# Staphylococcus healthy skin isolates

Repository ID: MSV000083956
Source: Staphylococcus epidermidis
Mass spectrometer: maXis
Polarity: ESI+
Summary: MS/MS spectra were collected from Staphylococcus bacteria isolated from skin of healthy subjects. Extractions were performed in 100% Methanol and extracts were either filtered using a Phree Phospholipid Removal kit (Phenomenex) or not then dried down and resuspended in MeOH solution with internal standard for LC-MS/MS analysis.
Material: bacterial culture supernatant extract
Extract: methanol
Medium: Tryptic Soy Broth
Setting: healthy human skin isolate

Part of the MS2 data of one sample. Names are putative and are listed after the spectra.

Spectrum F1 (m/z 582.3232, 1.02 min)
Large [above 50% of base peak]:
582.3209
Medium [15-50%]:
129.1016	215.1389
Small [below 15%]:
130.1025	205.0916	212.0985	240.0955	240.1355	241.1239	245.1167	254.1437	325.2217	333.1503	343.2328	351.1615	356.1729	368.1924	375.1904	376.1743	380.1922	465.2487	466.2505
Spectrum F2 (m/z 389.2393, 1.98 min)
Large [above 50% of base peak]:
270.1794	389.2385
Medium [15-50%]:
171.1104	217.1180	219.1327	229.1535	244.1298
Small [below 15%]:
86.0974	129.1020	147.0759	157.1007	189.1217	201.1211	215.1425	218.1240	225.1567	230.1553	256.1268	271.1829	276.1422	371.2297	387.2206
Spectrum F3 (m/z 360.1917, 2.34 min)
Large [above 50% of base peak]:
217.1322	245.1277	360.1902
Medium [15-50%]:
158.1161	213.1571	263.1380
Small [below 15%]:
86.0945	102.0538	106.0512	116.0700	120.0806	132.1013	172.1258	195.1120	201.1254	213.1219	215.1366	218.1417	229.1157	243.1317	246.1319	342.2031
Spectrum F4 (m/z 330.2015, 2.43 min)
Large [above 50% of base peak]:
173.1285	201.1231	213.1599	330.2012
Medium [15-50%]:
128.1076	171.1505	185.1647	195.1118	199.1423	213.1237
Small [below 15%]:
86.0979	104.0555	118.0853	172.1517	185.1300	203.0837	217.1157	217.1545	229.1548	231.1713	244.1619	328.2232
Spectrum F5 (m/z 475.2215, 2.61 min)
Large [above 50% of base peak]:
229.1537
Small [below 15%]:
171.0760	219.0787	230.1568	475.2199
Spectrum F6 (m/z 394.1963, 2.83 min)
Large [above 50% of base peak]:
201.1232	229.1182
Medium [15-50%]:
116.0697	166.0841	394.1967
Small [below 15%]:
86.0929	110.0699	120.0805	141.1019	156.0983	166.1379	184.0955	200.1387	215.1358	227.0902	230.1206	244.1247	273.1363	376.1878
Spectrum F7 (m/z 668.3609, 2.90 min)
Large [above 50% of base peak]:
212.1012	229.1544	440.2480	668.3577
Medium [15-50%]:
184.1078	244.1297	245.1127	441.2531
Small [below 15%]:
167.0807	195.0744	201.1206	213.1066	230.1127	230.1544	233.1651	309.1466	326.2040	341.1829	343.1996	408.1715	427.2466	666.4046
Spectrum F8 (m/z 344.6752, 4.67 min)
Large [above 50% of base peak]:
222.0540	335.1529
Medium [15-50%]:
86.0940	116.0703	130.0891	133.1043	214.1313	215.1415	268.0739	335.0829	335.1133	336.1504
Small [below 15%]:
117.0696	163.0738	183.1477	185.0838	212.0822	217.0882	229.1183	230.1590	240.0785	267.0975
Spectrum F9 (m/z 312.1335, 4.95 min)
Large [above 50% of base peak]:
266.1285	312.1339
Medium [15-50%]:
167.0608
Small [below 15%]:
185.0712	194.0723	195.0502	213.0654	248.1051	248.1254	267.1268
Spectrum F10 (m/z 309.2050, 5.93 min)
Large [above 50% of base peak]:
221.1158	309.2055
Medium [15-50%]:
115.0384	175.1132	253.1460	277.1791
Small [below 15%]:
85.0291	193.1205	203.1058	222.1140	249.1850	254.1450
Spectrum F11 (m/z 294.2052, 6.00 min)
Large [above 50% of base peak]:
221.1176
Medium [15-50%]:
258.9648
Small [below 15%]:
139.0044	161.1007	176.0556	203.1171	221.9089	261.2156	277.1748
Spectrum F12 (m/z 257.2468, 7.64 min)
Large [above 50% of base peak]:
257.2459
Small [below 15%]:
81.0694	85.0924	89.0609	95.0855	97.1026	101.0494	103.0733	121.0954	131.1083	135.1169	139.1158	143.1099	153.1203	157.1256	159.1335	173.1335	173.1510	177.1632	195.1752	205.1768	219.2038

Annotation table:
F1 (582.3232): Ion C26H44N7O8+, likely [M+H]+ of C26H43N7O8; structure open.
Peak assignments: m/z 582.3209 C26H44N7O8+ (precursor) | m/z 351.1615 C11H23N6O7+ | m/z 254.1437 C7H20N5O5+ | m/z 215.1389 C10H19N2O3+ | m/z 205.0916 C6H13N4O4+ | m/z 129.1016 C6H13N2O+
Chance of each structure for C26H43N7O8 [M+H]+: 17% CC(C)C(NC(=O)C1CCCN1C(=O)C(CCCCN)NC(=O)C(CCC(N)=O)NC(=O)C1CCC(=O)N1)C(=O)O (in silico) | 83% something else
F2 (389.2393): Ion C17H33N4O6+, likely [M+H]+ of C17H32N4O6; structure open.
Peak assignments: m/z 389.2385 C17H33N4O6+ (precursor) | m/z 371.2297 C17H31N4O5+ (H2O lost) | m/z 276.1422 C12H22NO6+ | m/z 270.1794 C13H24N3O3+ | m/z 256.1268 C11H18N3O4+ | m/z 244.1298 C10H18N3O4+ | m/z 229.1535 C11H21N2O3+ | m/z 225.1567 C7H21N4O4+ | m/z 219.1327 C9H19N2O4+ | m/z 217.1180 C9H17N2O4+ | m/z 215.1425 C15H19O+ | m/z 201.1211 C9H17N2O3+ | m/z 189.1217 C8H17N2O3+ | m/z 157.1007 C12H13+ | m/z 147.0759 C5H11N2O3+ | m/z 129.1020 C6H13N2O+ | m/z 86.0974 C5H12N+
Chance of each structure for C17H32N4O6 [M+H]+: 6% CC(N)C(=O)NC(C(=O)NC(C(=O)NC(C(=O)O)C(C)O)C(C)C)C(C)C | 4% CC(C)CC(N)C(=O)NCC(=O)NC(C(=O)NC(C(=O)O)C(C)O)C(C)C (in silico) | 90% something else
F3 (360.1917): Ion C19H26N3O4+, likely [M+H]+ of C19H25N3O4; structure open.
Peak assignments: m/z 360.1902 C19H26N3O4+ (precursor) | m/z 263.1380 C14H19N2O3+ (C5H7NO lost) | m/z 245.1277 C14H17N2O2+ | m/z 243.1317 C11H19N2O4+ | m/z 229.1157 C10H17N2O4+ | m/z 217.1322 C13H17N2O+ | m/z 215.1366 C10H19N2O3+ | m/z 213.1571 C11H21N2O2+ | m/z 213.1219 C10H17N2O3+ | m/z 195.1120 C10H15N2O2+ | m/z 158.1161 C8H16NO2+ | m/z 132.1013 C6H14NO2+ | m/z 120.0806 C8H10N+ | m/z 116.0700 C5H10NO2+ | m/z 106.0512 C3H8NO3+ | m/z 102.0538 C4H8NO2+ | m/z 86.0945 C5H12N+
Chance of each structure for C19H25N3O4 [M+H]+: 53% Pro-Phe-Pro, O=C(NC(Cc1ccccc1)C(=O)N1CCCC1C(=O)O)C1CCCN1 | 10% Phe-Pro-Pro, NC(Cc1ccccc1)C(=O)N1CCCC1C(=O)N1CCCC1C(=O)O | 37% something else
F4 (330.2015): Ion C15H28N3O5+, likely [M+H]+ of C15H27N3O5; structure open.
Peak assignments: m/z 330.2012 C15H28N3O5+ (precursor) | m/z 231.1713 C11H23N2O3+ (C4H5NO2 lost) | m/z 229.1548 C11H21N2O3+ | m/z 217.1545 C10H21N2O3+ | m/z 217.1157 C9H17N2O4+ | m/z 213.1599 C11H21N2O2+ | m/z 213.1237 C10H17N2O3+ | m/z 201.1231 C9H17N2O3+ | m/z 199.1423 C10H19N2O2+ | m/z 195.1118 C10H15N2O2+ | m/z 185.1647 C10H21N2O+ | m/z 185.1300 C9H17N2O2+ | m/z 173.1285 C8H17N2O2+ | m/z 171.1505 C9H19N2O+ | m/z 128.1076 C7H14NO+ | m/z 118.0853 C5H12NO2+ | m/z 86.0979 C5H12N+
F5 (475.2215): Composition C20H35N4O7S+; not identified further.
Peak assignments: m/z 475.2199 C20H35N4O7S+ (precursor) | m/z 229.1537 C11H21N2O3+ | m/z 171.0760 C7H11N2O3+
F6 (394.1963): Ion C19H28N3O6+, likely [M+H]+ of C19H27N3O6; structure open.
Peak assignments: m/z 394.1967 C19H28N3O6+ (precursor) | m/z 376.1878 C19H26N3O5+ (H2O lost) | m/z 229.1182 C10H17N2O4+ | m/z 227.0902 C11H15O5+ | m/z 201.1232 C9H17N2O3+ | m/z 200.1387 C9H18N3O2+ | m/z 184.0955 C9H14NO3+ | m/z 141.1019 C7H13N2O+ | m/z 120.0805 C8H10N+ | m/z 116.0697 C5H10NO2+ | m/z 110.0699 C5H8N3+
Chance of each structure for C19H27N3O6 [M+H]+: 6% Asp-Ile-Phe, CCC(C)C(NC(=O)C(N)CC(=O)O)C(=O)NC(Cc1ccccc1)C(=O)O | 4% Asp-Leu-Phe, CC(C)CC(NC(=O)C(N)CC(=O)O)C(=O)NC(Cc1ccccc1)C(=O)O | 90% something else
F7 (668.3609): Ion C30H50N7O10+, likely [M+H]+ of C30H49N7O10; structure open.
Peak assignments: m/z 668.3577 C30H50N7O10+ (precursor) | m/z 233.1651 C14H21N2O+ | m/z 230.1544 C15H20NO+ | m/z 229.1544 C11H21N2O3+ | m/z 184.1078 C8H14N3O2+ | m/z 167.0807 C8H11N2O2+
F8 (344.6752): No annotation.
F9 (312.1335): Ion C17H18N3O3+, likely [M+H]+ of C17H17N3O3; structure open.
Peak assignments: m/z 312.1339 C17H18N3O3+ (precursor) | m/z 266.1285 C16H16N3O+ (CH2O2 lost) | m/z 213.0654 C12H9N2O2+ (C5H9NO lost) | m/z 185.0712 C11H9N2O+ | m/z 167.0608 C11H7N2+
Chance of each structure for C17H17N3O3 [M+H]+: 9% CC(C)C(NC(=O)c1nccc2c1[nH]c1ccccc12)C(=O)O (in silico) | 5% CC(C)C(NC(=O)c1cc2c(cn1)[nH]c1ccccc12)C(=O)O | 86% something else
F10 (309.2050): Ion C18H29O4+, likely [M+H]+ of C18H28O4; structure open.
Peak assignments: m/z 309.2055 C18H29O4+ (precursor) | m/z 277.1791 C17H25O3+ (CH4O lost) | m/z 253.1460 C14H21O4+ (C4H8 lost) | m/z 249.1850 C16H25O2+ (C2H4O2 lost) | m/z 221.1158 C13H17O3+ (C5H12O lost) | m/z 193.1205 C12H17O2+ | m/z 175.1132 C12H15O+ | m/z 115.0384 C5H7O3+ | m/z 85.0291 C4H5O2+
F11 (294.2052): Composition C17H28NO3+; not identified further.
Peak assignments: m/z 221.1176 C13H17O3+ (C4H11N lost)
F12 (257.2468): Composition C16H33O2+; not identified further.
Peak assignments: m/z 257.2459 C16H33O2+ (precursor) | m/z 195.1752 C13H23O+ (C3H10O lost) | m/z 177.1632 C13H21+ (C3H12O2 lost) | m/z 135.1169 C10H15+ | m/z 131.1083 C7H15O2+ | m/z 103.0733 C5H11O2+ | m/z 97.1026 C7H13+ | m/z 95.0855 C7H11+ | m/z 81.0694 C6H9+
Chance of each structure for C16H32O2 [M+H]+: 47% Methyl pentadecanoate, CCCCCCCCCCCCCCC(=O)OC | 3% Ethyl myristate, CCCCCCCCCCCCCC(=O)OCC | 50% something else
